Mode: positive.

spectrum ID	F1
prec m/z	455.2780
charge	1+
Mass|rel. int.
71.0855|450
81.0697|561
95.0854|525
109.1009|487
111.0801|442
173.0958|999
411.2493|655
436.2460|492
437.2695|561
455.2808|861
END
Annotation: The ion is C28H39O5+. Confidence 0.99. Observed at 5.4 min.
Peaks: 455.2808: C28H39O5+ (precursor); 173.0958: C12H13O+; 111.0801: C7H11O+; 109.1009: C8H13+; 95.0854: C7H11+; 81.0697: C6H9+; 71.0855: C5H11+

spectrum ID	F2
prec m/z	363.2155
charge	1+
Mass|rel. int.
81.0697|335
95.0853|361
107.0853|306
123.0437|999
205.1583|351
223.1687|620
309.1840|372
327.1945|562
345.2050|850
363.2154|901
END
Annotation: The ion is C21H31O5+. Likely class: Prenol lipids. Confidence 1.00. Observed at 5.4 min.
Peaks: 363.2154: C21H31O5+ (precursor); 345.2050: C21H29O4+; 327.1945: C21H27O3+; 309.1840: C21H25O2+; 223.1687: C14H23O2+; 205.1583: C14H21O+; 123.0437: C7H7O2+; 107.0853: C8H11+; 95.0853: C7H11+; 81.0697: C6H9+

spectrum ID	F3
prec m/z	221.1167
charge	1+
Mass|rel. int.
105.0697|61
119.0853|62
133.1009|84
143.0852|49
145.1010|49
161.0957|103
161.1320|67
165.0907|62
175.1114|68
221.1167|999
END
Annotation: The ion is C13H17O3+. Confidence 1.00. Observed at 5.4 min.
Peaks: 221.1167: C13H17O3+ (precursor); 175.1114: C12H15O+; 165.0907: C10H13O2+; 161.0957: C11H13O+; 145.1010: C11H13+; 143.0852: C11H11+; 133.1009: C10H13+; 119.0853: C9H11+; 105.0697: C8H9+

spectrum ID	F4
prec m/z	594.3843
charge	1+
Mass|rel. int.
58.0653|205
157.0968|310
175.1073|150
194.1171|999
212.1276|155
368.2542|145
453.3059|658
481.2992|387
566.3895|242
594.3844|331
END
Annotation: C30H52N5O7+; most likely C30H51N5O7 as [M+H]+. No structure assigned. Likely class: Peptidomimetics. Confidence 1.00. Observed at 5.4 min.
Ranked candidates for C30H51N5O7 [M+H]+: Destruxin B, CCC(C)C1N=C(O)C2CCCN2C(=O)C(CC(C)C)OC(=O)CCN=C(O)C(C)N(C)C(=O)C(C(C)C)N(C)C1=O: 0.11; Bursaphelocide-B, CCC(C)C1N=C(O)C2CCCN2C(=O)C(C(C)CC)OC(=O)CCN=C(O)C(C)N(C)C(=O)C(C(C)C)N(C)C1=O: 0.04; none of these: 0.85
Peaks: 594.3844: C30H52N5O7+ (precursor); 566.3895: C29H52N5O6+; 453.3059: C23H41N4O5+; 368.2542: C19H34N3O4+; 212.1276: C11H18NO3+; 194.1171: C11H16NO2+; 175.1073: C7H15N2O3+; 157.0968: C7H13N2O2+; 58.0653: C3H8N+

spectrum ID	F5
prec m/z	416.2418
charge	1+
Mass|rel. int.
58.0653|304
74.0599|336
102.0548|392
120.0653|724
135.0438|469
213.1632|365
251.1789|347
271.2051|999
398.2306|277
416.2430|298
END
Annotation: The ion is C24H34NO5+. Confidence 0.99. Observed at 5.4 min.
Peaks: 416.2430: C24H34NO5+ (precursor); 398.2306: C24H32NO4+; 271.2051: C19H27O+; 251.1789: C19H23+; 213.1632: C16H21+; 135.0438: C8H7O2+; 120.0653: C4H10NO3+; 102.0548: C4H8NO2+; 74.0599: C3H8NO+; 58.0653: C3H8N+

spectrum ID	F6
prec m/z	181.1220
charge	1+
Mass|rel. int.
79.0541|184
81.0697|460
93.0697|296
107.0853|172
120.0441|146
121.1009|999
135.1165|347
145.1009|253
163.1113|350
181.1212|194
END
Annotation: C11H17O2+; most likely C11H16O2 as [M+H]+. No structure assigned. Confidence 0.83. Observed at 5.4 min.
Peaks: 181.1212: C11H17O2+ (precursor); 163.1113: C11H15O+; 145.1009: C11H13+; 135.1165: C10H15+; 107.0853: C8H11+; 93.0697: C7H9+; 81.0697: C6H9+; 79.0541: C6H7+

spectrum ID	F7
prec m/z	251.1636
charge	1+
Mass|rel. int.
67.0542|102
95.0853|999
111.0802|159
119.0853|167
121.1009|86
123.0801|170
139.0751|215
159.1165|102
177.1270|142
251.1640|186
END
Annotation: C15H23O3+; most likely C15H22O3 as [M+H]+. No structure assigned. Confidence 0.78. Observed at 5.4 min.
Peaks: 251.1640: C15H23O3+ (precursor); 177.1270: C12H17O+; 159.1165: C12H15+; 139.0751: C8H11O2+; 123.0801: C8H11O+; 119.0853: C9H11+; 111.0802: C7H11O+; 95.0853: C7H11+; 67.0542: C5H7+

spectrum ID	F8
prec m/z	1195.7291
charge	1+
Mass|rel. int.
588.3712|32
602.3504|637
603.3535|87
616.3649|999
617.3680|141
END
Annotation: Unassigned. Observed at 5.4 min.

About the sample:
Species: Alternaria
Mass spectrometer: Q Exactive
Material: fungal culture extract
Time: 3 weeks
Extract: ethyl acetate
Method: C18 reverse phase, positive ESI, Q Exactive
Title: Chemical and Genetic Fungal Diversity
Keywords: LCMS, ALTERNARIA
